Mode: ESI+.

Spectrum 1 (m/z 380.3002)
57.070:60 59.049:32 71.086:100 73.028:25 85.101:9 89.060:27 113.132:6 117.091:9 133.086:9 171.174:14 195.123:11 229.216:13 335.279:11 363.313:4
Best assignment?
C19H42NO6+; most likely C19H38O6 as [M+NH4]+. No structure assigned. Retention time: 432 s.
Fragment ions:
m/z 57.070 C4H9+
m/z 59.049 C3H7O+
m/z 71.086 C5H11+
m/z 73.028 C3H5O2+
m/z 85.101 C6H13+
m/z 89.060 C4H9O2+
m/z 113.132 C8H17+
m/z 117.091 C6H13O2+
m/z 133.086 C6H13O3+
m/z 171.174 C11H23O+
m/z 195.123 C8H19O5+
m/z 229.216 C14H29O2+
m/z 335.279 C18H39O5+ (CH3NO lost)

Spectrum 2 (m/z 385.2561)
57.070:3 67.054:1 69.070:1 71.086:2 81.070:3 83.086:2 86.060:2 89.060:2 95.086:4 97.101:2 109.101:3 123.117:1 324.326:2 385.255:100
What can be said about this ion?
C19H38NaO6+; most likely C19H38O6 as [M+Na]+. No structure assigned. This ion alone may not settle the call. Retention time: 433 s.
Fragment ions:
m/z 57.070 C4H9+
m/z 67.054 C5H7+
m/z 69.070 C5H9+
m/z 71.086 C5H11+
m/z 81.070 C6H9+
m/z 83.086 C6H11+
m/z 89.060 C4H9O2+
m/z 95.086 C7H11+
m/z 97.101 C7H13+
m/z 109.101 C8H13+
m/z 123.117 C9H15+
m/z 385.255 precursor

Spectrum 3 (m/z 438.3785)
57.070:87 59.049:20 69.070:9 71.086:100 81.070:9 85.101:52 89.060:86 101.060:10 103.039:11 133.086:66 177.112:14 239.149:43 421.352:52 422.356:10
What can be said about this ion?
C23H52NO6+; most likely C23H48O6 as [M+NH4]+. No structure assigned. Retention time: 433 s.
Fragment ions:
m/z 57.070 C4H9+
m/z 59.049 C3H7O+
m/z 69.070 C5H9+
m/z 71.086 C5H11+
m/z 81.070 C6H9+
m/z 85.101 C6H13+
m/z 101.060 C5H9O2+
m/z 103.039 C4H7O3+
m/z 239.149 C10H23O6+
m/z 421.352 C23H49O6+ (NH3 lost)
Structure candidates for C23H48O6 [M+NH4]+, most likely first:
30% 2-[2-[2-[2-(2-tridecoxyethoxy)ethoxy]ethoxy]ethoxy]ethanol, CCCCCCCCCCCCCOCCOCCOCCOCCOCCO
70% something else

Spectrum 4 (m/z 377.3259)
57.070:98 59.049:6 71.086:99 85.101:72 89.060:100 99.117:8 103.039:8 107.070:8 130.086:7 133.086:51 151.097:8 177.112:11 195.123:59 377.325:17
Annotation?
Ion formula C21H45O5+; adduct and structure open. Retention time: 436 s.
Fragment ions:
m/z 57.070 C4H9+
m/z 59.049 C3H7O+
m/z 71.086 C5H11+
m/z 85.101 C6H13+
m/z 99.117 C7H15+
m/z 103.039 C4H7O3+
m/z 107.070 C4H11O3+
m/z 151.097 C6H15O4+
m/z 195.123 C8H19O5+
m/z 377.325 precursor

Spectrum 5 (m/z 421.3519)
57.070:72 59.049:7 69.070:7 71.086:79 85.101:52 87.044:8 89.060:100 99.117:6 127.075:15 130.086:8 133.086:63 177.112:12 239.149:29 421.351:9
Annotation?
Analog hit: Laureth-5 | CCCCCCCCCCCCOCCOCCOCCOCCOCCO | [M+H]+ | delta +14.0157 | +CH2. (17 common, 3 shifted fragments) Formula C23H48O6, [M+H]+. Most simply one more CH2 (methylated form or homolog), position undetermined. The link is tentative. Retention time: 437 s.
Fragment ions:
m/z 57.070 C4H9+
m/z 59.049 C3H7O+
m/z 69.070 C5H9+
m/z 71.086 C5H11+
m/z 85.101 C6H13+
m/z 87.044 C4H7O2+
m/z 99.117 C7H15+
m/z 239.149 C10H23O6+
m/z 421.351 precursor

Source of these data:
Source given for the study: built environment
MS platform: Q Exactive
Sample: method: C18 positive ESI Q Exactive Plus; material: metal surface swab; extract: 50% ethanol; surface location: building_door_handle; setting: office building
Dataset: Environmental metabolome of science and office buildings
